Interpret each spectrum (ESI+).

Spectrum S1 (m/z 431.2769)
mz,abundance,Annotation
145.100,3,C11H13+
157.100,2,C12H13+
159.116,4,C12H15+
185.131,3,
199.148,4,C15H19+
213.162,5,
227.141,2,
227.177,4,
239.176,3,
241.197,3,
245.152,4,
247.168,3,
254.201,3,
255.210,2,
261.184,2,
273.185,2,C18H25O2+ (loss of C6H15NaO3)
319.243,5,
337.249,6,C22H34NaO+ (loss of C2H6O4)
355.264,100,C24H35O2+ (loss of H5NaO3)
373.273,23,
426.141,9,
426.322,10,
431.276,55,C24H40NaO5+ (precursor)
Tentative: cholic acid (C24H40O5, [M+Na]+), CC(CCC(=O)O)C1CCC2C3C(O)CC4CC(O)CCC4(C)C3CC(O)C12C, or a close isomer. The spectrum does not separate it from 3a,4b,7a-trihydroxy-5b-cholanoic acid (CC(CCC(=O)O)C1CCC2C3C(O)CC4C(O)C(O)CCC4(C)C3CCC12C). Retention 0.5 min.

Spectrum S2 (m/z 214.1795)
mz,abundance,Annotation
53.040,9,C4H5+ (loss of C8H19NO2)
55.056,21,
67.055,39,C5H7+ (loss of C7H17NO2)
69.070,16,C5H9+ (loss of C7H15NO2)
71.049,7,C4H7O+ (loss of C8H17NO)
79.056,13,
81.070,39,C6H9+ (loss of C6H15NO2)
83.084,7,C6H11+ (loss of C6H13NO2)
93.073,13,
95.085,73,C7H11+ (loss of C5H13NO2)
109.098,7,
118.065,9,
119.088,11,
121.103,17,
133.100,13,
135.120,23,
137.092,12,
137.134,14,
151.150,11,
155.081,20,
155.117,9,
161.131,51,C12H17+ (loss of 2 H2O + NH3)
163.075,21,
179.142,33,C12H19O+ (loss of H2O + NH3)
197.126,19,
197.138,7,
197.151,29,
214.180,100,C12H24NO2+ (precursor)
The ion is C12H24NO2+. Retention 0.5 min.

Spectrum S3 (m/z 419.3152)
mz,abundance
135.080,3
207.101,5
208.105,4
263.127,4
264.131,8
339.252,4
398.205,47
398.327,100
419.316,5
Not annotated. Retention 1.1 min.

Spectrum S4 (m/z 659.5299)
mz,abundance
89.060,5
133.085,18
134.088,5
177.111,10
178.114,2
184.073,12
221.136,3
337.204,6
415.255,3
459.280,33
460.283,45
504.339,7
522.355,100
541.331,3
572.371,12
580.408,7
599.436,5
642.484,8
No annotation. Retention 1.8 min.

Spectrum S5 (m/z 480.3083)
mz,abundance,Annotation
104.108,2,
124.999,5,C2H6O4P+
181.026,3,C5H10O5P+
184.072,10,C5H15NO4P+
220.124,4,
235.147,10,
237.163,2,
240.101,5,
265.253,2,
299.116,2,
308.295,7,C20H38NO+ (loss of C3H9O6P)
331.148,7,
337.206,5,
339.289,80,C21H39O3+ (loss of C2H8NO4P)
379.252,2,
419.255,4,C21H40O6P+ (loss of C2H7NO)
439.254,2,
462.299,23,C23H45NO6P+ (loss of H2O)
465.222,4,
480.311,100,C23H47NO7P+ (precursor)
The ion is C23H47NO7P+. Class: Glycerophospholipids. Retention 1.9 min.

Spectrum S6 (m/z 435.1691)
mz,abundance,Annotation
117.010,5,
135.021,2,
147.019,8,
159.021,3,
165.031,23,C5H10O4P+
183.041,30,
229.002,71,C5H11O6P2+
334.167,3,
352.201,2,
379.110,11,C15H25O7P2+ (loss of C4H8)
417.159,5,C19H31O6P2+ (loss of H2O)
435.169,100,C19H33O7P2+ (precursor)
The ion is C19H33O7P2+. May be an in-source fragment. Retention 2.0 min.

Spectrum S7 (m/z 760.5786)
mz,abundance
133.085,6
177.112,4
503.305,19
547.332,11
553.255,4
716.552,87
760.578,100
No annotation. Retention 2.2 min.

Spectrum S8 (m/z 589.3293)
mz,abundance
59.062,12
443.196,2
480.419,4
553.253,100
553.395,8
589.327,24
Unknown. Retention 2.6 min.

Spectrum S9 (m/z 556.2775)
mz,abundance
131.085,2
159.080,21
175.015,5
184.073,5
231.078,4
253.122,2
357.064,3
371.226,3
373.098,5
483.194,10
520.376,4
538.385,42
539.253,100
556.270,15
Unknown. Retention 3.0 min.

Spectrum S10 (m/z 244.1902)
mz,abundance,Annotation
55.057,64,
57.070,6,C4H9+ (loss of C9H17NO3)
69.071,29,C5H9+ (loss of C8H17NO3)
69.095,7,
72.082,8,
79.054,11,C6H7+ (loss of C7H19NO3)
81.069,16,C6H9+ (loss of C7H17NO3)
83.085,24,C6H11+ (loss of C7H15NO3)
86.060,6,C4H8NO+ (loss of C9H18O2)
95.087,5,
97.062,5,
97.103,24,
100.077,9,C5H10NO+ (loss of C8H16O2)
121.099,18,
123.116,10,C9H15+ (loss of C4H11NO3)
128.105,12,
128.117,5,
131.082,5,
147.115,6,
156.173,8,C10H22N+ (loss of C3H4O3)
160.045,6,
163.147,96,C12H19+ (loss of CH7NO3)
181.158,70,C12H21O+ (loss of CH5NO2)
198.186,7,C12H24NO+ (loss of CH2O2)
202.099,7,
226.176,33,
227.164,10,C13H23O3+ (loss of NH3)
244.189,100,C13H26NO3+ (precursor)
The ion is C13H26NO3+. Retention 3.3 min.

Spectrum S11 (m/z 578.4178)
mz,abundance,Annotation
86.097,1,
104.107,4,C5H14NO+
119.087,1,
120.085,1,
124.997,2,
184.072,21,C5H15NO4P+
409.343,2,
425.322,23,
425.362,1,
450.326,1,
450.340,4,
501.324,1,
533.276,1,
533.295,1,
560.399,7,
578.415,100,C30H61NO7P+ (precursor)
Fragments are those of a lysophosphatidylcholine. Mass fits LPC 22:1, C30H60NO7P, as [M+H]+. The chain is known only by its carbons and double bonds. Retention 3.5 min.

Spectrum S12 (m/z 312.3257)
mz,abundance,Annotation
57.070,1,
60.082,1,
102.096,1,
137.056,1,
139.120,1,
140.074,2,
142.055,1,
161.095,1,
203.106,1,
221.116,5,
256.262,20,C16H34NO+ (loss of C4H8)
295.141,1,
295.191,3,
295.231,1,
312.326,100,C20H42NO+ (precursor)
Likely formula C20H41NO ([M+H]+, ion C20H42NO+). Retention 3.8 min.

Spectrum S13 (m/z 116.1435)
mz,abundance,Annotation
57.072,2,
58.064,2,C3H8N+ (loss of C4H10)
58.072,4,
60.082,4,
72.080,1,
74.097,30,C4H12N+ (loss of C3H6)
116.142,100,C7H18N+ (precursor)
Likely formula C7H17N ([M+H]+, ion C7H18N+). Class: Organonitrogen compounds. Retention 5.0 min.
Possible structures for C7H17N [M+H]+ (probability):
- 0.07 Butylisopropylamine, CCCCNC(C)C
- 0.06 CCCN(CC)CC
- 0.87 something else

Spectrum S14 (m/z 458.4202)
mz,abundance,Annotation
156.137,3,C9H18NO+
174.148,12,C9H20NO2+
325.310,15,C21H41O2+ (loss of C6H15NO2)
440.410,1,C27H54NO3+ (loss of H2O)
441.403,1,
458.420,100,C27H56NO4+ (precursor)
The ion is C27H56NO4+. Class: Fatty Acyls. Retention 5.2 min.

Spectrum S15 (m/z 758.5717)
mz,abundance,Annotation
184.072,28,C5H15NO4P+
590.454,5,C32H65NO6P+ (loss of C10H16O2)
608.463,68,
758.569,100,C42H81NO8P+ (precursor)
Likely formula C42H80NO8P ([M+H]+, ion C42H81NO8P+). Class: Glycerophospholipids. Retention 5.3 min.

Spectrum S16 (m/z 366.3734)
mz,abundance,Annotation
55.056,1,
57.072,1,
69.071,1,C5H9+
71.090,1,
81.070,1,C6H9+
83.087,2,
95.087,1,
97.100,1,C7H13+
111.117,1,C8H15+
114.090,1,C6H12NO+
121.101,2,C9H13+
135.117,3,C10H15+
139.110,1,
142.122,1,C8H16NO+
149.131,3,C11H17+
163.149,2,
170.153,1,C10H20NO+ (loss of C14H28)
198.181,1,
226.216,2,C14H28NO+ (loss of C10H20)
240.235,2,
279.094,2,
282.275,1,
331.336,6,C24H43+ (loss of H2O + NH3)
340.358,13,C22H46NO+ (loss of C2H2)
349.347,16,C24H45O+ (loss of NH3)
352.357,22,C23H46NO+ (loss of CH2)
362.339,9,
366.373,100,C24H48NO+ (precursor)
The ion is C24H48NO+. Retention 5.4 min.

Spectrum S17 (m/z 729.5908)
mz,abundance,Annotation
184.073,32,C5H15NO4P+
523.476,1,
545.452,2,
545.507,1,
546.457,1,
669.448,3,
669.499,2,
670.447,1,
706.535,8,
706.589,1,
711.581,1,
729.589,100,C41H82N2O6P+ (precursor)
Lipid: SM 36:2;O2 (C41H81N2O6P, [M+H]+). Sum composition; the individual chains are not resolved. Retention 6.1 min.

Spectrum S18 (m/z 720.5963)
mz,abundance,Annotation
125.000,1,
184.072,47,C5H15NO4P+
185.076,11,
186.077,7,
702.591,1,
720.593,100,C40H83NO7P+ (precursor)
Lipid PC O-32:0 (C40H82NO7P, [M+H]+); chains and positions are not fixed. Retention 6.3 min.

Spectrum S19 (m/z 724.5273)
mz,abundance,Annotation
203.178,2,
266.282,2,C18H36N+
269.225,2,C20H29+
279.267,2,C19H35O+
361.273,39,C23H37O3+
364.260,22,C18H39NO4P+
438.299,1,
484.282,4,C25H43NO6P+
583.506,13,C39H67O3+ (loss of C2H8NO4P)
706.508,2,
724.525,100,C41H75NO7P+ (precursor)
The ion is C41H75NO7P+. Class: Glycerophospholipids. Retention 6.8 min.

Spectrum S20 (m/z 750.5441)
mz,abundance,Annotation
184.074,1,
203.178,1,
361.272,38,C23H37O3+
364.261,12,
387.287,6,C25H39O3+
390.274,10,C20H41NO4P+
484.283,4,C25H43NO6P+
583.506,7,C39H67O3+ (loss of C4H10NO4P)
609.521,32,
724.525,59,C41H75NO7P+ (loss of C2H2)
750.543,100,C43H77NO7P+ (precursor)
Lipid PE O-38:6 (C43H76NO7P, [M+H]+); chains and positions are not fixed. Retention 6.8 min.

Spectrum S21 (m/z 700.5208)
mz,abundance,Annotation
123.118,1,
135.117,2,
263.236,2,
266.282,1,
279.274,3,
313.277,1,
337.273,50,C21H37O3+
364.263,29,
427.301,3,
430.097,1,
438.292,2,
460.278,5,
537.488,2,C34H65O4+ (loss of C5H10NO3P)
551.505,2,C35H67O4+ (loss of C4H8NO3P)
559.510,13,C37H67O3+ (loss of C2H8NO4P)
682.500,1,
682.519,2,
691.005,2,
700.526,100,C39H75NO7P+ (precursor)
The ion is C39H75NO7P+. Class: Glycerophospholipids. Retention 6.8 min.

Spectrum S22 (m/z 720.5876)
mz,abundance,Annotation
184.073,27,C5H15NO4P+
252.268,1,C17H34N+
264.268,11,C18H34N+
282.279,2,C18H36NO+
534.524,1,C35H68NO2+ (loss of C5H15O5P)
720.590,100,C40H83NO7P+ (precursor)
Level 3: PC O-32:0 | C40H82NO7P | [M+H]+. Only the total of carbons and double bonds is known. Retention 7.2 min.

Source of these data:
Organism or sample type: Mus musculus
Study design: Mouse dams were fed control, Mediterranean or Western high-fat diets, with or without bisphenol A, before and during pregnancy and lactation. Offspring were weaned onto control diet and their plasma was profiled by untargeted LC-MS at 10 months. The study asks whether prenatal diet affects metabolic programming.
Sample: time: 10 months; treatment: maternal control diet, no BPA; material: plasma
Study: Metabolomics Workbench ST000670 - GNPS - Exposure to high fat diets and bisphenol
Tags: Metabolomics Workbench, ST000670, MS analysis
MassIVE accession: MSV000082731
